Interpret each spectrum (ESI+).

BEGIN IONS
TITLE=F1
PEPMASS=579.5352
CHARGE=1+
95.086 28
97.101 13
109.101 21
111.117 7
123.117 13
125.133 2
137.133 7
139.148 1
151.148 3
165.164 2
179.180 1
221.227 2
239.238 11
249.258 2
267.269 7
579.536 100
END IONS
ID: Composition C37H71O4+; not identified further. Class: Glycerolipids. Elutes at 24.2 min.
Assigned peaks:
- 579.536 = C37H71O4+ precursor
- 267.269 = C18H35O+
- 249.258 = C18H33+
- 239.238 = C16H31O+
- 221.227 = C16H29+
- 165.164 = C12H21+
- 151.148 = C11H19+
- 137.133 = C10H17+
- 125.133 = C9H17+
- 123.117 = C9H15+
- 111.117 = C8H15+
- 109.101 = C8H13+
- 97.101 = C7H13+
- 95.086 = C7H11+

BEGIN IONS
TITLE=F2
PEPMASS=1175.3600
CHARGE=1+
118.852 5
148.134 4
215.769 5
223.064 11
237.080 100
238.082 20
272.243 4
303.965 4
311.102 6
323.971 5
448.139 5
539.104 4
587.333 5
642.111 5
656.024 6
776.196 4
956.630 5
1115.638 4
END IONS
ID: No annotation. Elutes at 24.3 min.

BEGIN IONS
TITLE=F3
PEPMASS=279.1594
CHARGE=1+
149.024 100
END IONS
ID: C16H23O4+; most likely C16H22O4 as [M+H]+. No structure assigned. Class: Benzene and substituted derivatives. Elutes at 24.3 min.
Assigned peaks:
- 149.024 = C8H5O3+ (C8H18O lost)
Structure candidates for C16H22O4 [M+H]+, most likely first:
- Dibutyl phthalate, CCCCOC(=O)c1ccccc1C(=O)OCCCC, p=0.35
- Octyl hydrogen phthalate, CCCCCCCCOC(=O)c1ccccc1C(=O)O, p=0.07
- Diisobutyl phthalate, CC(C)COC(=O)c1ccccc1C(=O)OCC(C)C, p=0.07
- none of these, p=0.51

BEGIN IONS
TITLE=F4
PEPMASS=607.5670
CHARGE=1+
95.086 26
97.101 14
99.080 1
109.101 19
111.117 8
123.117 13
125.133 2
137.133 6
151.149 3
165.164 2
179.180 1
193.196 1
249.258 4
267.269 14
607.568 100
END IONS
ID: Composition C39H75O4+; not identified further. Class: Glycerolipids. Elutes at 25.0 min.
Assigned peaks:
- 607.568 = C39H75O4+ precursor
- 267.269 = C18H35O+
- 249.258 = C18H33+
- 165.164 = C12H21+
- 151.149 = C11H19+
- 137.133 = C10H17+
- 125.133 = C9H17+
- 123.117 = C9H15+
- 111.117 = C8H15+
- 109.101 = C8H13+
- 97.101 = C7H13+
- 95.086 = C7H11+

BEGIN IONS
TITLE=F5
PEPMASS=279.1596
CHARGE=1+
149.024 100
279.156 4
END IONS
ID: C16H23O4+; most likely C16H22O4 as [M+H]+. No structure assigned. Class: Benzene and substituted derivatives. Elutes at 26.0 min.
Assigned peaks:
- 149.024 = C8H5O3+ (C8H18O lost)
Structure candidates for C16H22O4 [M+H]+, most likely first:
- Dibutyl phthalate, CCCCOC(=O)c1ccccc1C(=O)OCCCC, p=0.35
- Diisobutyl phthalate, CC(C)COC(=O)c1ccccc1C(=O)OCC(C)C, p=0.07
- Octyl hydrogen phthalate, CCCCCCCCOC(=O)c1ccccc1C(=O)O, p=0.07
- none of these, p=0.51

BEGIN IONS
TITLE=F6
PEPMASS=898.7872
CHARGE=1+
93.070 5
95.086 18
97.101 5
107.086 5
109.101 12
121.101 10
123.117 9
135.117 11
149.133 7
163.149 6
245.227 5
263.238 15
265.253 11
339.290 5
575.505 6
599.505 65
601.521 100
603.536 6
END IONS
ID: Level 3: TG 54:5 | C57H100O6 | [M+NH4]+. Elutes at 27.2 min.
Assigned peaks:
- 603.536 = C39H71O4+
- 601.521 = C39H69O4+
- 599.505 = C39H67O4+
- 575.505 = C37H67O4+
- 339.290 = C21H39O3+
- 265.253 = C18H33O+
- 263.238 = C18H31O+
- 245.227 = C18H29+
- 163.149 = C12H19+
- 149.133 = C11H17+
- 135.117 = C10H15+
- 123.117 = C9H15+
- 121.101 = C9H13+
- 109.101 = C8H13+
- 107.086 = C8H11+
- 97.101 = C7H13+
- 95.086 = C7H11+
- 93.070 = C7H9+

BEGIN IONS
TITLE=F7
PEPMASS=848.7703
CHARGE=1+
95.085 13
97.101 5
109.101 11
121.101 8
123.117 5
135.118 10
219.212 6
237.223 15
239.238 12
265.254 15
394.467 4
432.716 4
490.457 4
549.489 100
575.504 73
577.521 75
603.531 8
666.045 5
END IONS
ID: [M+NH4]+ of TG 50:2, C53H98O6 (rule-based lipid annotation). Elutes at 27.5 min.
Assigned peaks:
- 577.521 = C37H69O4+
- 575.504 = C37H67O4+
- 549.489 = C35H65O4+
- 265.254 = C18H33O+
- 239.238 = C16H31O+
- 219.212 = C16H27+
- 135.118 = C10H15+
- 123.117 = C9H15+
- 121.101 = C9H13+
- 109.101 = C8H13+
- 97.101 = C7H13+
- 95.085 = C7H11+

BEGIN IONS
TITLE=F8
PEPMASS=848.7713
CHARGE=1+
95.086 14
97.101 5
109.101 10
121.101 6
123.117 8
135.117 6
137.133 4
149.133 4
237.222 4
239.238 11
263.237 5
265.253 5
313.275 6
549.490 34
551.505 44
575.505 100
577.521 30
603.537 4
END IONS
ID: Level 3: TG 50:2 | C53H98O6 | [M+NH4]+. Elutes at 27.6 min.
Assigned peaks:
- 577.521 = C37H69O4+
- 575.505 = C37H67O4+
- 551.505 = C35H67O4+
- 549.490 = C35H65O4+
- 313.275 = C19H37O3+
- 265.253 = C18H33O+
- 263.237 = C18H31O+
- 239.238 = C16H31O+
- 137.133 = C10H17+
- 135.117 = C10H15+
- 123.117 = C9H15+
- 121.101 = C9H13+
- 109.101 = C8H13+
- 97.101 = C7H13+
- 95.086 = C7H11+

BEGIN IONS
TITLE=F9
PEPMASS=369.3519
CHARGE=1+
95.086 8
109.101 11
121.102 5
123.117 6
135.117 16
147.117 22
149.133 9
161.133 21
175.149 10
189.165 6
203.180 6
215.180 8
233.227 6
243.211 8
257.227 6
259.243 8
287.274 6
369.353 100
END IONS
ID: Composition C27H45+; not identified further. Class: Steroids and steroid derivatives. Elutes at 27.7 min.
Assigned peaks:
- 369.353 = C27H45+ precursor
- 287.274 = C21H35+ (C6H10 lost)
- 259.243 = C19H31+ (C8H14 lost)
- 257.227 = C19H29+ (C8H16 lost)
- 243.211 = C18H27+ (C9H18 lost)
- 233.227 = C17H29+ (C10H16 lost)
- 215.180 = C16H23+ (C11H22 lost)
- 203.180 = C15H23+ (C12H22 lost)
- 189.165 = C14H21+ (C13H24 lost)
- 175.149 = C13H19+ (C14H26 lost)
- 161.133 = C12H17+
- 149.133 = C11H17+
- 147.117 = C11H15+
- 135.117 = C10H15+
- 123.117 = C9H15+
- 121.102 = C9H13+
- 109.101 = C8H13+
- 95.086 = C7H11+

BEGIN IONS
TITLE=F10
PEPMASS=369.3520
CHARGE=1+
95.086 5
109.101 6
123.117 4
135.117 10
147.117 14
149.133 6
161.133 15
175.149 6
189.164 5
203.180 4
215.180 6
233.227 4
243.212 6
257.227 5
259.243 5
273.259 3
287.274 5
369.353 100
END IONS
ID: Composition C27H45+; not identified further. Class: Steroids and steroid derivatives. Elutes at 27.8 min.
Assigned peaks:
- 369.353 = C27H45+ precursor
- 287.274 = C21H35+ (C6H10 lost)
- 273.259 = C20H33+ (C7H12 lost)
- 259.243 = C19H31+ (C8H14 lost)
- 257.227 = C19H29+ (C8H16 lost)
- 243.212 = C18H27+ (C9H18 lost)
- 233.227 = C17H29+ (C10H16 lost)
- 215.180 = C16H23+ (C11H22 lost)
- 203.180 = C15H23+ (C12H22 lost)
- 189.164 = C14H21+ (C13H24 lost)
- 175.149 = C13H19+ (C14H26 lost)
- 161.133 = C12H17+
- 149.133 = C11H17+
- 147.117 = C11H15+
- 135.117 = C10H15+
- 123.117 = C9H15+
- 109.101 = C8H13+
- 95.086 = C7H11+

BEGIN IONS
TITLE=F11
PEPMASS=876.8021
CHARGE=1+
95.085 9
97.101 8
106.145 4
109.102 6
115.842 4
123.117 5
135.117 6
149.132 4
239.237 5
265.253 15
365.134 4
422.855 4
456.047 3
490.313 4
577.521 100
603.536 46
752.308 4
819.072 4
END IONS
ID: Lipid: TG 52:2 (C55H102O6, [M+NH4]+). Elutes at 27.9 min.
Assigned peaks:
- 603.536 = C39H71O4+
- 577.521 = C37H69O4+
- 265.253 = C18H33O+
- 239.237 = C16H31O+
- 135.117 = C10H15+
- 123.117 = C9H15+
- 109.102 = C8H13+
- 97.101 = C7H13+
- 95.085 = C7H11+

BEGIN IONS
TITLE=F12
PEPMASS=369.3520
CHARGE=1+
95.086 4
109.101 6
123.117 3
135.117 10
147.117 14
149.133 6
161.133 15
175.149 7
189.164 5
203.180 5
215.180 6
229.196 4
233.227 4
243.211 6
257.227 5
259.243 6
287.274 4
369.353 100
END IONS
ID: Composition C27H45+; not identified further. Class: Steroids and steroid derivatives. Elutes at 28.0 min.
Assigned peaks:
- 369.353 = C27H45+ precursor
- 287.274 = C21H35+ (C6H10 lost)
- 259.243 = C19H31+ (C8H14 lost)
- 257.227 = C19H29+ (C8H16 lost)
- 243.211 = C18H27+ (C9H18 lost)
- 233.227 = C17H29+ (C10H16 lost)
- 229.196 = C17H25+ (C10H20 lost)
- 215.180 = C16H23+ (C11H22 lost)
- 203.180 = C15H23+ (C12H22 lost)
- 189.164 = C14H21+ (C13H24 lost)
- 175.149 = C13H19+ (C14H26 lost)
- 161.133 = C12H17+
- 149.133 = C11H17+
- 147.117 = C11H15+
- 135.117 = C10H15+
- 123.117 = C9H15+
- 109.101 = C8H13+
- 95.086 = C7H11+

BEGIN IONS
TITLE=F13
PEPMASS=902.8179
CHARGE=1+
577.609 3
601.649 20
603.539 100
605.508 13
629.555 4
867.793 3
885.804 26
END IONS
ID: [M+NH4]+ of TG 54:3, C57H104O6 (rule-based lipid annotation). Elutes at 28.0 min.

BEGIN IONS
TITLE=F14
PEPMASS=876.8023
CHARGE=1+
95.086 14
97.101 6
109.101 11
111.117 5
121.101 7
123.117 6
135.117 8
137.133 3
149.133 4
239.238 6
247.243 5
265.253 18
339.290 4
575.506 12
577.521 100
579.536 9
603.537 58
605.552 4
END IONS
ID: [M+NH4]+ of TG 52:2, C55H102O6 (rule-based lipid annotation). Elutes at 28.1 min.
Assigned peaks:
- 603.537 = C39H71O4+
- 579.536 = C37H71O4+
- 577.521 = C37H69O4+
- 575.506 = C37H67O4+
- 339.290 = C21H39O3+
- 265.253 = C18H33O+
- 247.243 = C18H31+
- 239.238 = C16H31O+
- 135.117 = C10H15+
- 123.117 = C9H15+
- 121.101 = C9H13+
- 111.117 = C8H15+
- 109.101 = C8H13+
- 97.101 = C7H13+
- 95.086 = C7H11+

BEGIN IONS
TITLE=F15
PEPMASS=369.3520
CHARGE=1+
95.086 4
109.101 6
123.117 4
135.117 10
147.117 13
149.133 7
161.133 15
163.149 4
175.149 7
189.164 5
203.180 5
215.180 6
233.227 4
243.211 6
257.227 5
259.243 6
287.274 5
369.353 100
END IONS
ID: Composition C27H45+; not identified further. Class: Steroids and steroid derivatives. Elutes at 28.2 min.
Assigned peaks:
- 369.353 = C27H45+ precursor
- 287.274 = C21H35+ (C6H10 lost)
- 259.243 = C19H31+ (C8H14 lost)
- 257.227 = C19H29+ (C8H16 lost)
- 243.211 = C18H27+ (C9H18 lost)
- 233.227 = C17H29+ (C10H16 lost)
- 215.180 = C16H23+ (C11H22 lost)
- 203.180 = C15H23+ (C12H22 lost)
- 189.164 = C14H21+ (C13H24 lost)
- 175.149 = C13H19+ (C14H26 lost)
- 163.149 = C12H19+
- 161.133 = C12H17+
- 149.133 = C11H17+
- 147.117 = C11H15+
- 135.117 = C10H15+
- 123.117 = C9H15+
- 109.101 = C8H13+
- 95.086 = C7H11+

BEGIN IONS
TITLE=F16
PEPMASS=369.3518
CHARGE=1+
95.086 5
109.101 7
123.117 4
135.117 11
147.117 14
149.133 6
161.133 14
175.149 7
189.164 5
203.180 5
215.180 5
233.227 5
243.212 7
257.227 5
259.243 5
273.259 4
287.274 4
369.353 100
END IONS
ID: Composition C27H45+; not identified further. Class: Steroids and steroid derivatives. Elutes at 28.3 min.
Assigned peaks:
- 369.353 = C27H45+ precursor
- 287.274 = C21H35+ (C6H10 lost)
- 273.259 = C20H33+ (C7H12 lost)
- 259.243 = C19H31+ (C8H14 lost)
- 257.227 = C19H29+ (C8H16 lost)
- 243.212 = C18H27+ (C9H18 lost)
- 233.227 = C17H29+ (C10H16 lost)
- 215.180 = C16H23+ (C11H22 lost)
- 203.180 = C15H23+ (C12H22 lost)
- 189.164 = C14H21+ (C13H24 lost)
- 175.149 = C13H19+ (C14H26 lost)
- 161.133 = C12H17+
- 149.133 = C11H17+
- 147.117 = C11H15+
- 135.117 = C10H15+
- 123.117 = C9H15+
- 109.101 = C8H13+
- 95.086 = C7H11+

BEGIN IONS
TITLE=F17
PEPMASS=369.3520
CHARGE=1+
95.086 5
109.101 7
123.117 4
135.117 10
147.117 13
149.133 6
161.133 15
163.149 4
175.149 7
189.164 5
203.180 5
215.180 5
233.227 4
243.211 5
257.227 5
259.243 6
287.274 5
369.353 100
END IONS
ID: Composition C27H45+; not identified further. Class: Steroids and steroid derivatives. Elutes at 28.5 min.
Assigned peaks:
- 369.353 = C27H45+ precursor
- 287.274 = C21H35+ (C6H10 lost)
- 259.243 = C19H31+ (C8H14 lost)
- 257.227 = C19H29+ (C8H16 lost)
- 243.211 = C18H27+ (C9H18 lost)
- 233.227 = C17H29+ (C10H16 lost)
- 215.180 = C16H23+ (C11H22 lost)
- 203.180 = C15H23+ (C12H22 lost)
- 189.164 = C14H21+ (C13H24 lost)
- 175.149 = C13H19+ (C14H26 lost)
- 163.149 = C12H19+
- 161.133 = C12H17+
- 149.133 = C11H17+
- 147.117 = C11H15+
- 135.117 = C10H15+
- 123.117 = C9H15+
- 109.101 = C8H13+
- 95.086 = C7H11+

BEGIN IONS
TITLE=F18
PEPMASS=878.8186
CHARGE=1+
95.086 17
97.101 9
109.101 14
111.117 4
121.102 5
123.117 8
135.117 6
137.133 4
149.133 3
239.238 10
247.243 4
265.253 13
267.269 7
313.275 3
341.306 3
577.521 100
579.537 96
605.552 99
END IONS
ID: Level 3: TG 52:1 | C55H104O6 | [M+NH4]+. Elutes at 28.5 min.
Assigned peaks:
- 605.552 = C39H73O4+
- 579.537 = C37H71O4+
- 577.521 = C37H69O4+
- 267.269 = C18H35O+
- 265.253 = C18H33O+
- 247.243 = C18H31+
- 239.238 = C16H31O+
- 137.133 = C10H17+
- 135.117 = C10H15+
- 123.117 = C9H15+
- 121.102 = C9H13+
- 111.117 = C8H15+
- 109.101 = C8H13+
- 97.101 = C7H13+
- 95.086 = C7H11+

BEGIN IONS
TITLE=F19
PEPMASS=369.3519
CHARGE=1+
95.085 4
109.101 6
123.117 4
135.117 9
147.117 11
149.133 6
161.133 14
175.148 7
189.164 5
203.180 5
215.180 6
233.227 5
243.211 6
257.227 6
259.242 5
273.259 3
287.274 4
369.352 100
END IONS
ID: Composition C27H45+; not identified further. Class: Steroids and steroid derivatives. Elutes at 28.7 min.
Assigned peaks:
- 369.352 = C27H45+ precursor
- 287.274 = C21H35+ (C6H10 lost)
- 273.259 = C20H33+ (C7H12 lost)
- 259.242 = C19H31+ (C8H14 lost)
- 257.227 = C19H29+ (C8H16 lost)
- 243.211 = C18H27+ (C9H18 lost)
- 233.227 = C17H29+ (C10H16 lost)
- 215.180 = C16H23+ (C11H22 lost)
- 203.180 = C15H23+ (C12H22 lost)
- 189.164 = C14H21+ (C13H24 lost)
- 175.148 = C13H19+ (C14H26 lost)
- 161.133 = C12H17+
- 149.133 = C11H17+
- 147.117 = C11H15+
- 135.117 = C10H15+
- 123.117 = C9H15+
- 109.101 = C8H13+
- 95.085 = C7H11+

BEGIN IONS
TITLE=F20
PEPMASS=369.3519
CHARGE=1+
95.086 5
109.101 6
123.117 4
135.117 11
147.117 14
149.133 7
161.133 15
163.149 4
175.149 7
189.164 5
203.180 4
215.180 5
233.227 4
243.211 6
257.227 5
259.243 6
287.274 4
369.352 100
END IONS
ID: Composition C27H45+; not identified further. Class: Steroids and steroid derivatives. Elutes at 28.9 min.
Assigned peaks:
- 369.352 = C27H45+ precursor
- 287.274 = C21H35+ (C6H10 lost)
- 259.243 = C19H31+ (C8H14 lost)
- 257.227 = C19H29+ (C8H16 lost)
- 243.211 = C18H27+ (C9H18 lost)
- 233.227 = C17H29+ (C10H16 lost)
- 215.180 = C16H23+ (C11H22 lost)
- 203.180 = C15H23+ (C12H22 lost)
- 189.164 = C14H21+ (C13H24 lost)
- 175.149 = C13H19+ (C14H26 lost)
- 163.149 = C12H19+
- 161.133 = C12H17+
- 149.133 = C11H17+
- 147.117 = C11H15+
- 135.117 = C10H15+
- 123.117 = C9H15+
- 109.101 = C8H13+
- 95.086 = C7H11+

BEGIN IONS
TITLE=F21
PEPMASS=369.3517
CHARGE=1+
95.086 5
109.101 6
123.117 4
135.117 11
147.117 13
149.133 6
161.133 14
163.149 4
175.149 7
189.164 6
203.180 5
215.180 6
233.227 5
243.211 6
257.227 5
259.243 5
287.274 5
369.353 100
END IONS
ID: Composition C27H45+; not identified further. Class: Steroids and steroid derivatives. Elutes at 29.0 min.
Assigned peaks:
- 369.353 = C27H45+ precursor
- 287.274 = C21H35+ (C6H10 lost)
- 259.243 = C19H31+ (C8H14 lost)
- 257.227 = C19H29+ (C8H16 lost)
- 243.211 = C18H27+ (C9H18 lost)
- 233.227 = C17H29+ (C10H16 lost)
- 215.180 = C16H23+ (C11H22 lost)
- 203.180 = C15H23+ (C12H22 lost)
- 189.164 = C14H21+ (C13H24 lost)
- 175.149 = C13H19+ (C14H26 lost)
- 163.149 = C12H19+
- 161.133 = C12H17+
- 149.133 = C11H17+
- 147.117 = C11H15+
- 135.117 = C10H15+
- 123.117 = C9H15+
- 109.101 = C8H13+
- 95.086 = C7H11+

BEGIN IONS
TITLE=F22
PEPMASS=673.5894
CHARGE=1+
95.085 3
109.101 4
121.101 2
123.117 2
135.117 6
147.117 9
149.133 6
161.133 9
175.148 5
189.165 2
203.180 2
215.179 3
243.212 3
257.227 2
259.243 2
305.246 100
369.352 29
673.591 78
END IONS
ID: C45H78NaO2+; most likely C45H78O2 as [M+Na]+. No structure assigned. Class: Steroids and steroid derivatives. Elutes at 29.1 min.
Assigned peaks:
- 673.591 = C45H78NaO2+ precursor
- 369.352 = C27H45+
- 305.246 = C18H34NaO2+
- 175.148 = C13H19+
- 161.133 = C12H17+
- 149.133 = C11H17+
- 147.117 = C11H15+
- 135.117 = C10H15+
- 109.101 = C8H13+

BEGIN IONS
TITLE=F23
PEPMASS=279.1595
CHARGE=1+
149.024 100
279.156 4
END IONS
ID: C16H23O4+; most likely C16H22O4 as [M+H]+. No structure assigned. Class: Benzene and substituted derivatives. Elutes at 29.7 min.
Assigned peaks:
- 149.024 = C8H5O3+ (C8H18O lost)
Structure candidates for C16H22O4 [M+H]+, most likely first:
- Dibutyl phthalate, CCCCOC(=O)c1ccccc1C(=O)OCCCC, p=0.35
- Octyl hydrogen phthalate, CCCCCCCCOC(=O)c1ccccc1C(=O)O, p=0.07
- Diisobutyl phthalate, CC(C)COC(=O)c1ccccc1C(=O)OCC(C)C, p=0.06
- none of these, p=0.52

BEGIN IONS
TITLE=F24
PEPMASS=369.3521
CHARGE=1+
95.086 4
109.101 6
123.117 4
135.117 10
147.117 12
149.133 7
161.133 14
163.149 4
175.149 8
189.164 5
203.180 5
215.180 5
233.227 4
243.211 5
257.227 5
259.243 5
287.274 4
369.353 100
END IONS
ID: Composition C27H45+; not identified further. Class: Steroids and steroid derivatives. Elutes at 29.9 min.
Assigned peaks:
- 369.353 = C27H45+ precursor
- 287.274 = C21H35+ (C6H10 lost)
- 259.243 = C19H31+ (C8H14 lost)
- 257.227 = C19H29+ (C8H16 lost)
- 243.211 = C18H27+ (C9H18 lost)
- 233.227 = C17H29+ (C10H16 lost)
- 215.180 = C16H23+ (C11H22 lost)
- 203.180 = C15H23+ (C12H22 lost)
- 189.164 = C14H21+ (C13H24 lost)
- 175.149 = C13H19+ (C14H26 lost)
- 163.149 = C12H19+
- 161.133 = C12H17+
- 149.133 = C11H17+
- 147.117 = C11H15+
- 135.117 = C10H15+
- 123.117 = C9H15+
- 109.101 = C8H13+
- 95.086 = C7H11+

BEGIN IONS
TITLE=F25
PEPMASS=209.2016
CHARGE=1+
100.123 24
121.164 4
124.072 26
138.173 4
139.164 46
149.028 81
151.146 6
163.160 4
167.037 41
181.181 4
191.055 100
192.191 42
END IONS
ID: Unknown. Elutes at 30.2 min.

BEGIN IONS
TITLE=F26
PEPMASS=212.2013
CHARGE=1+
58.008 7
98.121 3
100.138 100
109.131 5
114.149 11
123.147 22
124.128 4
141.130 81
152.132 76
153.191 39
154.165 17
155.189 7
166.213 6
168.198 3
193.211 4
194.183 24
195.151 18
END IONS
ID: No annotation. Elutes at 30.6 min.

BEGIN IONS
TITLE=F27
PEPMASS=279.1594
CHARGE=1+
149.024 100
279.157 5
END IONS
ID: C16H23O4+; most likely C16H22O4 as [M+H]+. No structure assigned. Class: Benzene and substituted derivatives. Elutes at 30.9 min.
Assigned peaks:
- 279.157 = C16H23O4+ precursor
- 149.024 = C8H5O3+ (C8H18O lost)
Structure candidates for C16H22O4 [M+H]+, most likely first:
- Dibutyl phthalate, CCCCOC(=O)c1ccccc1C(=O)OCCCC, p=0.35
- Octyl hydrogen phthalate, CCCCCCCCOC(=O)c1ccccc1C(=O)O, p=0.06
- Diisobutyl phthalate, CC(C)COC(=O)c1ccccc1C(=O)OCC(C)C, p=0.06
- none of these, p=0.53

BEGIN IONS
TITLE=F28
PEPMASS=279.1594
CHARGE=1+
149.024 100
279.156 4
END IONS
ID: C16H23O4+; most likely C16H22O4 as [M+H]+. No structure assigned. Class: Benzene and substituted derivatives. Elutes at 32.8 min.
Assigned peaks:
- 149.024 = C8H5O3+ (C8H18O lost)
Structure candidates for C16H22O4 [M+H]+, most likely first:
- Dibutyl phthalate, CCCCOC(=O)c1ccccc1C(=O)OCCCC, p=0.35
- Diisobutyl phthalate, CC(C)COC(=O)c1ccccc1C(=O)OCC(C)C, p=0.07
- Octyl hydrogen phthalate, CCCCCCCCOC(=O)c1ccccc1C(=O)O, p=0.07
- none of these, p=0.51

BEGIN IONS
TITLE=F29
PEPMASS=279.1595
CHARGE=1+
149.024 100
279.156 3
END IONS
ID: C16H23O4+; most likely C16H22O4 as [M+H]+. No structure assigned. Class: Benzene and substituted derivatives. Elutes at 33.0 min.
Assigned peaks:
- 149.024 = C8H5O3+ (C8H18O lost)
Structure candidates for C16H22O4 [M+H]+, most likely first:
- Dibutyl phthalate, CCCCOC(=O)c1ccccc1C(=O)OCCCC, p=0.35
- Diisobutyl phthalate, CC(C)COC(=O)c1ccccc1C(=O)OCC(C)C, p=0.08
- Octyl hydrogen phthalate, CCCCCCCCOC(=O)c1ccccc1C(=O)O, p=0.06
- 2-Methyl butyl propyl phthalate, CCCOC(=O)c1ccccc1C(=O)OCC(C)CC, p=0.03
- none of these, p=0.48

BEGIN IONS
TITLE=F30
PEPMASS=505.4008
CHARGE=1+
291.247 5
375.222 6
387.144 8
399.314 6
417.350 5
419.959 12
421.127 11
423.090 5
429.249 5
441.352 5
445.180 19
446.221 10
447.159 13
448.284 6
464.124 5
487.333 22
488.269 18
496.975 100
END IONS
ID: Not annotated. Elutes at 33.3 min.

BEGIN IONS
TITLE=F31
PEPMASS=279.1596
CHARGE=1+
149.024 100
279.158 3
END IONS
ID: C16H23O4+; most likely C16H22O4 as [M+H]+. No structure assigned. Class: Benzene and substituted derivatives. Elutes at 33.7 min.
Assigned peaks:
- 279.158 = C16H23O4+ precursor
- 149.024 = C8H5O3+ (C8H18O lost)
Structure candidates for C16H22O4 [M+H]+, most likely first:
- Dibutyl phthalate, CCCCOC(=O)c1ccccc1C(=O)OCCCC, p=0.45
- Octyl hydrogen phthalate, CCCCCCCCOC(=O)c1ccccc1C(=O)O, p=0.05
- Diisobutyl phthalate, CC(C)COC(=O)c1ccccc1C(=O)OCC(C)C, p=0.05
- none of these, p=0.45

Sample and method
Mass spectrometer: LTQ Velos ETD
Run type: pooled QC
Method: LC-MS/MS lipidomics, positive mode
Data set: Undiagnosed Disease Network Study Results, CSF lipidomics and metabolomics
